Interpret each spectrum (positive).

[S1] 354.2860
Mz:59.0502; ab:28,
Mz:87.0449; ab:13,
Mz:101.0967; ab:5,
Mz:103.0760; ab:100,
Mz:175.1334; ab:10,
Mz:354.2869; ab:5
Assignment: Ion C17H40NO6+, likely [M+NH4]+ of C17H36O6; structure open. Class: Organooxygen compounds. Confidence 0.95. It comes off at 212 s.
Chance of each structure for C17H36O6 [M+NH4]+: 42% CCCCOCCOCCOCOCCOCCOCCCC; 58% other
Peak assignments: m/z 59.0502 C3H7O+; m/z 87.0449 C4H7O2+; m/z 101.0967 C6H13O+; m/z 103.0760 C5H11O2+; m/z 175.1334 C9H19O3+; m/z 354.2869 C17H40NO6+ (precursor)

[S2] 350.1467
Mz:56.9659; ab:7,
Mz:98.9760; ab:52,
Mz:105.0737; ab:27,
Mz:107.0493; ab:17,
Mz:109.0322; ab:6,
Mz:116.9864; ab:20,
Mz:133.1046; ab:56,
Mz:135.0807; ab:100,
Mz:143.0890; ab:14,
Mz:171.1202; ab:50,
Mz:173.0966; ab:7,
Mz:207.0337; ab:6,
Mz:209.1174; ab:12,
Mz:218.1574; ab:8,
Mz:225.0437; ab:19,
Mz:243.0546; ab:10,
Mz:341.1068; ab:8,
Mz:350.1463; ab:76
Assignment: Unknown. It comes off at 213 s.

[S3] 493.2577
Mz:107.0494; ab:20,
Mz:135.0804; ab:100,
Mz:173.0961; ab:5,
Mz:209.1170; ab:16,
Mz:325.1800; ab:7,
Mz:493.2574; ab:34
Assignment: Ion C30H37O6+, likely [M+H]+ of C30H36O6; structure open. Class: Benzene and substituted derivatives. Confidence 0.93. It comes off at 216 s.
Chance of each structure for C30H36O6 [M+H]+: 18% C=C(C)c1ccc(OCC(O)COc2ccc(C(C)(C)c3ccc(OCC(O)CO)cc3)cc2)cc1 (in silico); 82% other
Peak assignments: m/z 107.0494 C7H7O+; m/z 135.0804 C9H11O+; m/z 173.0961 C12H13O+; m/z 209.1170 C12H17O3+; m/z 325.1800 C21H25O3+; m/z 493.2574 C30H37O6+ (precursor)

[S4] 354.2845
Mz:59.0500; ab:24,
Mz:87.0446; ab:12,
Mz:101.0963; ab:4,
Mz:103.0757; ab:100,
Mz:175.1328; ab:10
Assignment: Ion C17H40NO6+, likely [M+NH4]+ of C17H36O6; structure open. Confidence 0.95. It comes off at 217 s.
Chance of each structure for C17H36O6 [M+NH4]+: 42% CCCCOCCOCCOCOCCOCCOCCCC; 58% other
Peak assignments: m/z 59.0500 C3H7O+; m/z 87.0446 C4H7O2+; m/z 101.0963 C6H13O+; m/z 103.0757 C5H11O2+; m/z 175.1328 C9H19O3+

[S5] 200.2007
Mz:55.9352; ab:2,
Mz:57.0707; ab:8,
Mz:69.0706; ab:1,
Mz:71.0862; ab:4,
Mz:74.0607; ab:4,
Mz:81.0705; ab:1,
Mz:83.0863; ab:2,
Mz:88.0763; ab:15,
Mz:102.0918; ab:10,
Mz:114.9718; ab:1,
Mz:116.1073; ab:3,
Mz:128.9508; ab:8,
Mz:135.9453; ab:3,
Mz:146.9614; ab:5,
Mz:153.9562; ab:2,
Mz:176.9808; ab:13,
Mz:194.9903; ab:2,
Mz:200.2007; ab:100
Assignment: Ion C12H26NO+, likely [M+H]+ of C12H25NO; structure open. Confidence 0.93. It comes off at 219 s.
Chance of each structure for C12H25NO [M+H]+: 19% Dodecanamide, CCCCCCCCCCCC(N)=O; 81% other
Peak assignments: m/z 57.0707 C4H9+; m/z 69.0706 C5H9+; m/z 71.0862 C5H11+; m/z 74.0607 C3H8NO+; m/z 81.0705 C6H9+; m/z 83.0863 C6H11+; m/z 88.0763 C4H10NO+; m/z 102.0918 C5H12NO+ loss of C7H14; m/z 116.1073 C6H14NO+ loss of C6H12; m/z 200.2007 C12H26NO+ (precursor)

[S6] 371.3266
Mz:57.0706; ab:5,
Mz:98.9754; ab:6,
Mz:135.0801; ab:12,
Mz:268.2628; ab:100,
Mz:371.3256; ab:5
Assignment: C21H43N2O3, [M]+: Myristamidopropyl betaine or an isomer (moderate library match). CCCCCCCCCCCCCC(=O)NCCC[N+](C)(C)CC(=O)O Branching and double-bond position are not determined by this spectrum. It comes off at 220 s.
Peak assignments: m/z 57.0706 C4H9+; m/z 268.2628 C17H34NO+; m/z 371.3256 C21H43N2O3+ (precursor)

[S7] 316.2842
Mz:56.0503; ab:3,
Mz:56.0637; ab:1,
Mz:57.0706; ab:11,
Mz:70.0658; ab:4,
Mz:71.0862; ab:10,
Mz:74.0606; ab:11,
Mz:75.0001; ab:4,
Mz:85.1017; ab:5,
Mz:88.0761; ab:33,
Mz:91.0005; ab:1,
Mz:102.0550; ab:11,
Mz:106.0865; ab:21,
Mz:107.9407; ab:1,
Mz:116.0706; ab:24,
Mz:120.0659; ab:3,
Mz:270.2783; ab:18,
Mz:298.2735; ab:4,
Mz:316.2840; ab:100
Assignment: Ion C18H38NO3+, likely [M+H]+ of C18H37NO3; structure open. Class: Carboxylic acids and derivatives. Confidence 0.87. It comes off at 224 s.
Chance of each structure for C18H37NO3 [M+H]+: 26% 2-[2-hydroxyethyl(tetradecyl)amino]acetic acid, CCCCCCCCCCCCCCN(CCO)CC(=O)O; 4% CCCCCCCCCCCCCCNC(C(=O)O)C(C)O; 70% other
Peak assignments: m/z 56.0503 C3H6N+; m/z 57.0706 C4H9+; m/z 70.0658 C4H8N+; m/z 71.0862 C5H11+; m/z 74.0606 C3H8NO+; m/z 85.1017 C6H13+; m/z 88.0761 C4H10NO+; m/z 102.0550 C4H8NO2+; m/z 106.0865 C4H12NO2+; m/z 116.0706 C5H10NO2+; m/z 120.0659 C4H10NO3+; m/z 270.2783 C17H36NO+ loss of CH2O2; m/z 298.2735 C18H36NO2+ loss of H2O; m/z 316.2840 C18H38NO3+ (precursor)

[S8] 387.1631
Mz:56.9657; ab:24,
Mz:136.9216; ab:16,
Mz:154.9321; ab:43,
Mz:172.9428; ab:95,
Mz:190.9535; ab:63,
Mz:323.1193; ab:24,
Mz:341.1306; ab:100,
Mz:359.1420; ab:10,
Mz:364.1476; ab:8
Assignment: Unknown. It comes off at 229 s.

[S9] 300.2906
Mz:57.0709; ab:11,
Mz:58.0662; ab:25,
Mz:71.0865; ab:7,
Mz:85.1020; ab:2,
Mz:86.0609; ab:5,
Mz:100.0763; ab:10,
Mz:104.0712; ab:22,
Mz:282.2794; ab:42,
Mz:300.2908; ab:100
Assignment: The ion is C18H38NO2+. Confidence 1.00. It comes off at 232 s.
Chance of each structure: 6% laurcetium, CCCCCCCCCCCC[N+](C)(C)CC(=O)OCC as [M]+; 4% carboxymethyl-dimethyl-tetradecylazanium, CCCCCCCCCCCCCC[N+](C)(C)CC(=O)O as [M+H]+; 90% other
Peak assignments: m/z 57.0709 C4H9+; m/z 58.0662 C3H8N+; m/z 71.0865 C5H11+; m/z 85.1020 C6H13+; m/z 86.0609 C4H8NO+; m/z 100.0763 C5H10NO+; m/z 104.0712 C4H10NO2+; m/z 282.2794 C18H36NO+ loss of H2O; m/z 300.2908 C18H38NO2+ (precursor)

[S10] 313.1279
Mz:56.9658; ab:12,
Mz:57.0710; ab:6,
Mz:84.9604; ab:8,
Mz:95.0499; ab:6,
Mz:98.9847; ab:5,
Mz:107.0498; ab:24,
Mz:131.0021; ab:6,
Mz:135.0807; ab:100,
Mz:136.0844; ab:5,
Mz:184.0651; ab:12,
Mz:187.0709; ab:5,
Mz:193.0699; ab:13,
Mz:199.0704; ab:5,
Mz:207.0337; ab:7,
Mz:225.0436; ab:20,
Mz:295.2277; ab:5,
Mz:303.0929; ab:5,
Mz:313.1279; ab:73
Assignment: Not annotated. It comes off at 233 s.

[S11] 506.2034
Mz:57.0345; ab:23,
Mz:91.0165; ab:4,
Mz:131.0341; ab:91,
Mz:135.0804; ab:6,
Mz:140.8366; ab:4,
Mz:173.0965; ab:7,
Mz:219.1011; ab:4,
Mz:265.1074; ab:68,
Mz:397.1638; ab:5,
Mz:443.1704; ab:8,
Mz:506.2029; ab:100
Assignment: Ion C25H32NO10+, likely [M+NH4]+ of C25H28O10; structure open. Class: Benzene and substituted derivatives. Confidence 0.95. It comes off at 236 s.
Chance of each structure for C25H28O10 [M+NH4]+: 21% CC(C)(c1ccc(OCC(COC=O)OC=O)cc1)c1ccc(OCC(COC=O)OC=O)cc1 (in silico); 79% other
Peak assignments: m/z 57.0345 C3H5O+; m/z 131.0341 C5H7O4+; m/z 135.0804 C9H11O+; m/z 173.0965 C12H13O+; m/z 219.1011 C13H15O3+; m/z 265.1074 C14H17O5+; m/z 397.1638 C23H25O6+; m/z 443.1704 C24H27O8+ loss of CH5NO2; m/z 506.2029 C25H32NO10+ (precursor)

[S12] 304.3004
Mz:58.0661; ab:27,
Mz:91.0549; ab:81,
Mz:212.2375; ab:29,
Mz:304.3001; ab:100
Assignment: [M]+ of C21H38N: Benzododecinium, CCCCCCCCCCCC[N+](C)(C)Cc1ccccc1, or an isomer much like it. Class: Benzene and substituted derivatives. Confidence 0.97. It comes off at 236 s.
Chance of each structure for C21H38N [M]+: 97% Benzododecinium, CCCCCCCCCCCC[N+](C)(C)Cc1ccccc1; 3% other
Peak assignments: m/z 58.0661 C3H8N+; m/z 91.0549 C7H7+; m/z 212.2375 C14H30N+ loss of C7H8; m/z 304.3001 C21H38N+ (precursor)

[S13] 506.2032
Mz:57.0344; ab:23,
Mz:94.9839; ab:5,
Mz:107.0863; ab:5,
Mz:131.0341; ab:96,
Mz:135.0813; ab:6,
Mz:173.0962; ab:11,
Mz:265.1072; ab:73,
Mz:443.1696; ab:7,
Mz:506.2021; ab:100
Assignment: Ion C25H32NO10+, likely [M+NH4]+ of C25H28O10; structure open. Class: Benzene and substituted derivatives. Confidence 0.95. It comes off at 238 s.
Chance of each structure for C25H28O10 [M+NH4]+: 21% CC(C)(c1ccc(OCC(COC=O)OC=O)cc1)c1ccc(OCC(COC=O)OC=O)cc1 (in silico); 79% other
Peak assignments: m/z 57.0344 C3H5O+; m/z 107.0863 C8H11+; m/z 131.0341 C5H7O4+; m/z 135.0813 C9H11O+; m/z 173.0962 C12H13O+; m/z 265.1072 C14H17O5+; m/z 443.1696 C24H27O8+ loss of CH5NO2; m/z 506.2021 C25H32NO10+ (precursor)

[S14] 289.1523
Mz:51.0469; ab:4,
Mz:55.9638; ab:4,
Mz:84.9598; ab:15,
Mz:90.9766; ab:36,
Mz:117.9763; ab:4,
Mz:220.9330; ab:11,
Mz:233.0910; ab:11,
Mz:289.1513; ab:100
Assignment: Unknown. It comes off at 241 s.

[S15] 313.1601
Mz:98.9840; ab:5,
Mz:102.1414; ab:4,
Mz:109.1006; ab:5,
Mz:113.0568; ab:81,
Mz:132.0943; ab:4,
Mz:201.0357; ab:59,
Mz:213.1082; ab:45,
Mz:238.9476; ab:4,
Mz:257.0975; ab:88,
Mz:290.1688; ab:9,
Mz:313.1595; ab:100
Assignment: Unknown. It comes off at 245 s.

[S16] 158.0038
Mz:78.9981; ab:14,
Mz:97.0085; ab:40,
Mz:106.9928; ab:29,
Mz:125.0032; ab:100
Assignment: No confident match or formula. It comes off at 248 s.

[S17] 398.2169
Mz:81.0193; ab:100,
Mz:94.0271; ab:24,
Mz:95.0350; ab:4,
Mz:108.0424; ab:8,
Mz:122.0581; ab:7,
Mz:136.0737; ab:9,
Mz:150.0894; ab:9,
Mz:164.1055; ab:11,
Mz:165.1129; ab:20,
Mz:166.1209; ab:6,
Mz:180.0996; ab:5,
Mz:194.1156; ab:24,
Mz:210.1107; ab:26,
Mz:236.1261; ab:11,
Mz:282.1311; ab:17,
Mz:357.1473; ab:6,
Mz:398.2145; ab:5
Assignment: No confident match or formula. It comes off at 251 s.

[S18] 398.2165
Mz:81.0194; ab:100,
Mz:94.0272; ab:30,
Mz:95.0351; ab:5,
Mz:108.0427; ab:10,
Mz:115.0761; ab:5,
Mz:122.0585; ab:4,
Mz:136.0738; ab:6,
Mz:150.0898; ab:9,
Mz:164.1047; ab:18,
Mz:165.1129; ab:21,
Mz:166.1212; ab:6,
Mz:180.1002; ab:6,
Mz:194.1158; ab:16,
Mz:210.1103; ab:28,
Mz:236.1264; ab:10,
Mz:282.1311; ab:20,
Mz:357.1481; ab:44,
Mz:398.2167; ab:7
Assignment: Not annotated. It comes off at 253 s.

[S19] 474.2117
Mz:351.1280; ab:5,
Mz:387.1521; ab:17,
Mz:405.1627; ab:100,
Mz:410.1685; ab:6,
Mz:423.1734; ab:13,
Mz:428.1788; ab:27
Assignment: Not annotated. It comes off at 253 s.

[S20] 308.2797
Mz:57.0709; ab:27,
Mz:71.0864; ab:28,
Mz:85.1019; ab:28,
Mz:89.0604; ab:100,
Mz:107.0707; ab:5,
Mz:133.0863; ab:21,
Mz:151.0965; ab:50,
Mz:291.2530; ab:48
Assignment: Ion C16H38NO4+, likely [M+NH4]+ of C16H34O4; structure open. Confidence 0.97. It comes off at 257 s.
Chance of each structure for C16H34O4 [M+NH4]+: 49% 2-[2-(2-decoxyethoxy)ethoxy]ethanol, CCCCCCCCCCOCCOCCOCCO; 14% 2-[2-[2-(8-methylnonoxy)ethoxy]ethoxy]ethanol, CC(C)CCCCCCCOCCOCCOCCO; 6% 2-[2-[2-(3-methylnonoxy)ethoxy]ethoxy]ethanol, CCCCCCC(C)CCOCCOCCOCCO; 4% 2-[2-[2-(7-methylnonoxy)ethoxy]ethoxy]ethanol, CCC(C)CCCCCCOCCOCCOCCO; 27% other
Peak assignments: m/z 57.0709 C4H9+; m/z 71.0864 C5H11+; m/z 85.1019 C6H13+; m/z 107.0707 C4H11O3+; m/z 151.0965 C6H15O4+; m/z 291.2530 C16H35O4+ loss of NH3

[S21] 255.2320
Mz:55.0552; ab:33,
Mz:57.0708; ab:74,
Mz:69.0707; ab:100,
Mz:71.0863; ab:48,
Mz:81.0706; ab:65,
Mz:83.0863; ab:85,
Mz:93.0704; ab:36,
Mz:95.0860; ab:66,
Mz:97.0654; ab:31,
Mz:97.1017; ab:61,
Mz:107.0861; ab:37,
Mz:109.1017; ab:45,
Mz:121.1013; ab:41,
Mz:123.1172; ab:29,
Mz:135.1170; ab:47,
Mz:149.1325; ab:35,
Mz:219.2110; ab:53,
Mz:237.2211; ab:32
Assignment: The ion is C16H31O2+. Class: Fatty Acyls. Confidence 1.00. It comes off at 262 s.
Peak assignments: m/z 55.0552 C4H7+; m/z 57.0708 C4H9+; m/z 69.0707 C5H9+; m/z 71.0863 C5H11+; m/z 81.0706 C6H9+; m/z 83.0863 C6H11+; m/z 93.0704 C7H9+; m/z 95.0860 C7H11+; m/z 97.0654 C6H9O+; m/z 97.1017 C7H13+; m/z 107.0861 C8H11+; m/z 109.1017 C8H13+; m/z 121.1013 C9H13+; m/z 123.1172 C9H15+; m/z 135.1170 C10H15+; m/z 219.2110 C16H27+ loss of 2 H2O; m/z 237.2211 C16H29O+ loss of H2O

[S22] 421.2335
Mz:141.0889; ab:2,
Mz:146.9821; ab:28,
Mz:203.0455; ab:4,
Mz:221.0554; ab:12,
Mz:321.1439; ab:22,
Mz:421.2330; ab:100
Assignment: The ion is C18H39NaO7P+. Class: Organic phosphoric acids and derivatives. Confidence 1.00. It comes off at 264 s.
Peak assignments: m/z 141.0889 C6H14NaO2+; m/z 146.9821 C2H5NaO4P+; m/z 203.0455 C6H13NaO4P+; m/z 221.0554 C6H15NaO5P+; m/z 321.1439 C12H27NaO6P+; m/z 421.2330 C18H39NaO7P+ (precursor)

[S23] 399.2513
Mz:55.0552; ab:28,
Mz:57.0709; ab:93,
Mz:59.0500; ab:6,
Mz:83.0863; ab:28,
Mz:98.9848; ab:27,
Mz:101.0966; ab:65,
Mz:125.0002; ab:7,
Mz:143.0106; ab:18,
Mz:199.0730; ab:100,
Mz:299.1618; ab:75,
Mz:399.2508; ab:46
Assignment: C18H39O7P, seen as [M+H]+; assigned to Tri(butoxyethyl)phosphate, CCCCOCCOP(=O)(OCCOCCCC)OCCOCCCC. Confidence 0.97. It comes off at 267 s.
Chance of each structure for C18H39O7P [M+H]+: 97% Tri(butoxyethyl)phosphate, CCCCOCCOP(=O)(OCCOCCCC)OCCOCCCC; 3% other
Peak assignments: m/z 55.0552 C4H7+; m/z 57.0709 C4H9+ (*CCCC); m/z 59.0500 C3H7O+; m/z 83.0863 C6H11+; m/z 98.9848 H4O4P+; m/z 101.0966 C6H13O+ (*CCOCCCC); m/z 125.0002 C2H6O4P+; m/z 143.0106 C2H8O5P+; m/z 199.0730 C6H16O5P+; m/z 299.1618 C12H28O6P+ (*OP(=O)(OCCOCCCC)OCCOCCCC); m/z 399.2508 C18H40O7P+ (precursor)

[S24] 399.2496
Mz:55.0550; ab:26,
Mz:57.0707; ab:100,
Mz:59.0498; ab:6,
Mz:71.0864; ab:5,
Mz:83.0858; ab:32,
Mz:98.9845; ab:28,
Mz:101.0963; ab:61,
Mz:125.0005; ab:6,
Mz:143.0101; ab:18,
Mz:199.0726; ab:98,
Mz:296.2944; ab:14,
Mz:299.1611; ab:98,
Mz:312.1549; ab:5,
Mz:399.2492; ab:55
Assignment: C18H39O7P, seen as [M+H]+; assigned to Tri(butoxyethyl)phosphate, CCCCOCCOP(=O)(OCCOCCCC)OCCOCCCC. Class: Organic phosphoric acids and derivatives. Confidence 0.97. It comes off at 269 s.
Chance of each structure for C18H39O7P [M+H]+: 97% Tri(butoxyethyl)phosphate, CCCCOCCOP(=O)(OCCOCCCC)OCCOCCCC; 3% other
Peak assignments: m/z 55.0550 C4H7+; m/z 57.0707 C4H9+ (*CCCC); m/z 59.0498 C3H7O+; m/z 71.0864 C5H11+; m/z 83.0858 C6H11+; m/z 98.9845 H4O4P+; m/z 101.0963 C6H13O+ (*CCOCCCC); m/z 125.0005 C2H6O4P+; m/z 143.0101 C2H8O5P+; m/z 199.0726 C6H16O5P+; m/z 299.1611 C12H28O6P+ (*OP(=O)(OCCOCCCC)OCCOCCCC); m/z 399.2492 C18H40O7P+ (precursor)

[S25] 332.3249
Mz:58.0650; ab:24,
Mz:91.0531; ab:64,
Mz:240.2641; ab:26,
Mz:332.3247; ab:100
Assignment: No confident match or formula. It comes off at 275 s.

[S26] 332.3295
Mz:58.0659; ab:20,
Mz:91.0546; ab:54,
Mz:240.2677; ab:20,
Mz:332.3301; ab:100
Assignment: [M]+ of C23H42N: Benzyl-dimethyl-tetradecylammonium, CCCCCCCCCCCCCC[N+](C)(C)Cc1ccccc1, or an isomer much like it. Confidence 0.97. It comes off at 278 s.
Chance of each structure for C23H42N [M]+: 97% Benzyl-dimethyl-tetradecylammonium, CCCCCCCCCCCCCC[N+](C)(C)Cc1ccccc1; 3% other
Peak assignments: m/z 58.0659 C3H8N+; m/z 91.0546 C7H7+; m/z 240.2677 C16H34N+ loss of C7H8; m/z 332.3301 C23H42N+ (precursor)

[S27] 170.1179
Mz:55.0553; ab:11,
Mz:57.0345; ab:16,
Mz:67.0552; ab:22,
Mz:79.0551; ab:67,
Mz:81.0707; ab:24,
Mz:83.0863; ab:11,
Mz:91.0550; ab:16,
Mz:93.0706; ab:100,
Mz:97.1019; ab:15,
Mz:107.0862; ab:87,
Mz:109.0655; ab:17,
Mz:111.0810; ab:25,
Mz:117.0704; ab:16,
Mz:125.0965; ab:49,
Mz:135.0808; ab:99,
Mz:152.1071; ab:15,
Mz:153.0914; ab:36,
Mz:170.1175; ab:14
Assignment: The ion is C9H16NO2+. Confidence 1.00. It comes off at 293 s.
Peak assignments: m/z 55.0553 C4H7+; m/z 57.0345 C3H5O+; m/z 67.0552 C5H7+; m/z 79.0551 C6H7+ loss of C3H9NO2; m/z 81.0707 C6H9+ loss of C3H7NO2; m/z 83.0863 C6H11+ loss of C3H5NO2; m/z 91.0550 C7H7+ loss of C2H9NO2; m/z 93.0706 C7H9+ loss of C2H7NO2; m/z 97.1019 C7H13+ loss of C2H3NO2; m/z 107.0862 C8H11+ loss of CH5NO2; m/z 109.0655 C7H9O+ loss of C2H7NO; m/z 111.0810 C7H11O+ loss of C2H5NO; m/z 117.0704 C9H9+ loss of 2 H2O + NH3; m/z 125.0965 C8H13O+ loss of CH3NO; m/z 135.0808 C9H11O+ loss of H2O + NH3; m/z 152.1071 C9H14NO+ loss of H2O; m/z 153.0914 C9H13O2+ loss of NH3; m/z 170.1175 C9H16NO2+ (precursor)

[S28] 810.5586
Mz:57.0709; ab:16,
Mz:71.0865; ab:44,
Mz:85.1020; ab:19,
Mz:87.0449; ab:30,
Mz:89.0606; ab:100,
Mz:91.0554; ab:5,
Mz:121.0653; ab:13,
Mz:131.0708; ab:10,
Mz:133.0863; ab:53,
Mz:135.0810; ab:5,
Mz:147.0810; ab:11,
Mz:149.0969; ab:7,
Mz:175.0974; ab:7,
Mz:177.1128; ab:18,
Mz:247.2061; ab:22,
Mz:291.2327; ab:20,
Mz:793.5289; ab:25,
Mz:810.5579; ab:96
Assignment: Ion C41H80NO14+, likely [M+NH4]+ of C41H76O14; structure open. Class: Phenol ethers. Confidence 0.94. It comes off at 294 s.
Chance of each structure for C41H76O14 [M+NH4]+: 46% CCCCCCCCCc1ccc(OCCOCCOCCOCCOCCOCCOCCOCCOCCOCCOCCOCCOCCO)cc1; 7% CCCCCCC(C)(C)c1ccc(OCCOCCOCCOCCOCCOCCOCCOCCOCCOCCOCCOCCOCCO)cc1; 5% CCC(C)CCC(CC)c1ccc(OCCOCCOCCOCCOCCOCCOCCOCCOCCOCCOCCOCCOCCO)cc1; 4% CCCCCC(C)(CC)c1ccc(OCCOCCOCCOCCOCCOCCOCCOCCOCCOCCOCCOCCOCCO)cc1; 38% other
Peak assignments: m/z 57.0709 C4H9+; m/z 71.0865 C5H11+; m/z 85.1020 C6H13+; m/z 87.0449 C4H7O2+; m/z 89.0606 C4H9O2+; m/z 91.0554 C7H7+; m/z 121.0653 C8H9O+; m/z 131.0708 C6H11O3+; m/z 133.0863 C6H13O3+; m/z 135.0810 C9H11O+; m/z 147.0810 C10H11O+; m/z 149.0969 C10H13O+; m/z 175.0974 C8H15O4+; m/z 177.1128 C8H17O4+; m/z 247.2061 C17H27O+; m/z 291.2327 C19H31O2+; m/z 793.5289 C41H77O14+ loss of NH3; m/z 810.5579 C41H80NO14+ (precursor)

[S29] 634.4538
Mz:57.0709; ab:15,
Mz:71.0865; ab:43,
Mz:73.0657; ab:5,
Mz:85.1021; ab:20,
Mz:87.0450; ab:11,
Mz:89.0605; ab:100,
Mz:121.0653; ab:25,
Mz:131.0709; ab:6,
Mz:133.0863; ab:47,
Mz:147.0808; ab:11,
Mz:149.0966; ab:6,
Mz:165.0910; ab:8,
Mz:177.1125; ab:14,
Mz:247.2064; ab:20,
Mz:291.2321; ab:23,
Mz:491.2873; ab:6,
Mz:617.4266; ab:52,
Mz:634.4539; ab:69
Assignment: C33H60O10, seen as [M+NH4]+. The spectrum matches Nonoxynol-9, CCCCCCCCCc1ccc(OCCOCCOCCOCCOCCOCCOCCOCCOCCO)cc1 (MSI level 2). No standard was run, so an isomer is possible. Compound class: Phenol ethers. It comes off at 294 s.
Peak assignments: m/z 57.0709 C4H9+ (*CCCC); m/z 71.0865 C5H11+ (*CCCCC); m/z 85.1021 C6H13+ (*CCCCCC); m/z 87.0450 C4H7O2+; m/z 89.0605 C4H9O2+ (*CCOCCO); m/z 121.0653 C8H9O+; m/z 131.0709 C6H11O3+; m/z 133.0863 C6H13O3+ (*CCOCCOCCO); m/z 147.0808 C10H11O+; m/z 149.0966 C10H13O+; m/z 165.0910 C10H13O2+; m/z 177.1125 C8H17O4+ (*CCOCCOCCOCCO); m/z 247.2064 C17H27O+ (*CCOc1ccc(CCCCCCCCC)cc1); m/z 291.2321 C19H31O2+ (*CCOCCOc1ccc(CCCCCCCCC)cc1); m/z 491.2873 C24H43O10+ (*c1ccc(OCCOCCOCCOCCOCCOCCOCCOCCOCCO)cc1); m/z 617.4266 C33H61O10+ loss of NH3; m/z 634.4539 C33H64NO10+ (precursor)

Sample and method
MS platform: LTQ Orbitrap
Preparation in this study: Pure compounds in plates analysed by LC-MS/MS on an LTQ Orbitrap.
Study design: A library of pure natural compounds isolated from plants by a pharmaceutical company was analysed by LC-MS/MS to build reference spectra. Each run is a different standard; there is no experimental comparison.
Method: LTQ Orbitrap, LC-MS/MS
Run type: standard
Material: pure plant-derived natural compounds
Study: MSMS-Chooser-[PF076-STDS-01]
